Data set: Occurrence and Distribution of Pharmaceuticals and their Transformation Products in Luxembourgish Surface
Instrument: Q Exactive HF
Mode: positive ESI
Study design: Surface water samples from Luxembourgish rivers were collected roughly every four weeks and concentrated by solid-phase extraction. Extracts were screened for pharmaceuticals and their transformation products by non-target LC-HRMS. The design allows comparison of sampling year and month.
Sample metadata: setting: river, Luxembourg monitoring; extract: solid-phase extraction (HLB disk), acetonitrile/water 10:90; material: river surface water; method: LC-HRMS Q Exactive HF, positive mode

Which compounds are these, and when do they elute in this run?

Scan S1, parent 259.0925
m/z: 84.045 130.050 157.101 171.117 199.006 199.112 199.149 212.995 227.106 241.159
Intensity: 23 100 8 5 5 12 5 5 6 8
The ion is C10H15N2O6+. Class: Carboxylic acids and derivatives. RT = 2.82 min.
Fragment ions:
84.045 C4H6NO+
130.050 C5H8NO3+

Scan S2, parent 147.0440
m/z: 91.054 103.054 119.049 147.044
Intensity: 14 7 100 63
The ion is C9H7O2+. Possibly formed in the source. RT = 3.17 min.
Fragment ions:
91.054 C7H7+ (C2O2 lost)
103.054 C8H7+ (CO2 lost)
119.049 C8H7O+ (CO lost)
147.044 precursor

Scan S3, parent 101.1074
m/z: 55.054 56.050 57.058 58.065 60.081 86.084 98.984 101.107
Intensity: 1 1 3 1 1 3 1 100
The ion is C5H13N2+. RT = 2.12 min.
Fragment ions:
55.054 C4H7+ (CH6N2 lost)
56.050 C3H6N+ (C2H7N lost)
58.065 C3H8N+ (C2H5N lost)
60.081 C3H10N+ (C2H3N lost)
101.107 precursor

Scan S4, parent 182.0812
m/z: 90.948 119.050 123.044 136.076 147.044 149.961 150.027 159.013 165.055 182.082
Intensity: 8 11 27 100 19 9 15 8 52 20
[M+H]+ of C9H11NO3: Tyrosine, NC(Cc1ccc(O)cc1)C(=O)O. Class: Carboxylic acids and derivatives. RT = 3.33 min.
Fragment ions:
119.050 C8H7O+ (CH5NO2 lost)
123.044 C7H7O2+ (C2H5NO lost)
136.076 C8H10NO+ tyrosine immonium
147.044 C9H7O2+ (H2O + NH3 lost)
165.055 C9H9O3+ (NH3 lost)
182.082 precursor
Chance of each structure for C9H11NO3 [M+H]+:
Tyrosine, NC(Cc1ccc(O)cc1)C(=O)O (96%)
none of these (4%)

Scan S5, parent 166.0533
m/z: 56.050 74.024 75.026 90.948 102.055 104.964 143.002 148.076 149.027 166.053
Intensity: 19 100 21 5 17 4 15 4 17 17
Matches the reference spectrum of Methionine sulfoxide. Formula C5H11NO3S, ion [M+H]+, structure C[S+]([O-])CCC(N)C(=O)O. RT = 2.60 min.
Fragment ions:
56.050 C3H6N+
74.024 C2H4NO2+ (C3H8OS lost)
102.055 C4H8NO2+ (CH4OS lost)
149.027 C5H9O3S+ (NH3 lost)
166.053 precursor

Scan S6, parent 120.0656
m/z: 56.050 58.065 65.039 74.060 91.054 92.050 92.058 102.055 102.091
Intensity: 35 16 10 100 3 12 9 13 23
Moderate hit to threonine, CC(O)C(N)C(=O)O; C4H9NO3 as [M+H]+. The formula is firmer than the structure. The isomer Homoserine (NC(CCO)C(=O)O) fits about as well. RT = 1.97 min.
Fragment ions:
56.050 C3H6N+ (CH2O2 + H2O lost)
58.065 C3H8N+ (CH2O3 lost)
74.060 C3H8NO+ (CH2O2 lost)
102.055 C4H8NO2+ (H2O lost)

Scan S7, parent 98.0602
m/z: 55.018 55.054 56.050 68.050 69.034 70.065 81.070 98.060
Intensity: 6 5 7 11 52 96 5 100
The ion is C5H8NO+. RT = 3.51 min.
Fragment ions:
55.018 C3H3O+ (C2H5N lost)
55.054 C4H7+ (HNCO lost)
56.050 C3H6N+ (C2H2O lost)
68.050 C4H6N+ (CH2O lost)
69.034 C4H5O+ (CH3N lost)
70.065 C4H8N+ (CO lost)
98.060 precursor

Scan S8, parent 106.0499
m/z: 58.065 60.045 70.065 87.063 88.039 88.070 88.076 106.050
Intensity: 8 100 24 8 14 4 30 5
Likely formula C3H7NO3 ([M+H]+, ion C3H8NO3+). RT = 1.98 min.
Fragment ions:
60.045 C2H6NO+ (CH2O2 lost)
88.039 C3H6NO2+ (H2O lost)
106.050 precursor
Chance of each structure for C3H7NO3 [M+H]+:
SERINE, NC(CO)C(=O)O (47%)
[(1S)-1-carboxyethyl]-oxidoazanium, CC([NH2+][O-])C(=O)O (4%)
Isoserine, NCC(O)C(=O)O (3%)
none of these (46%)
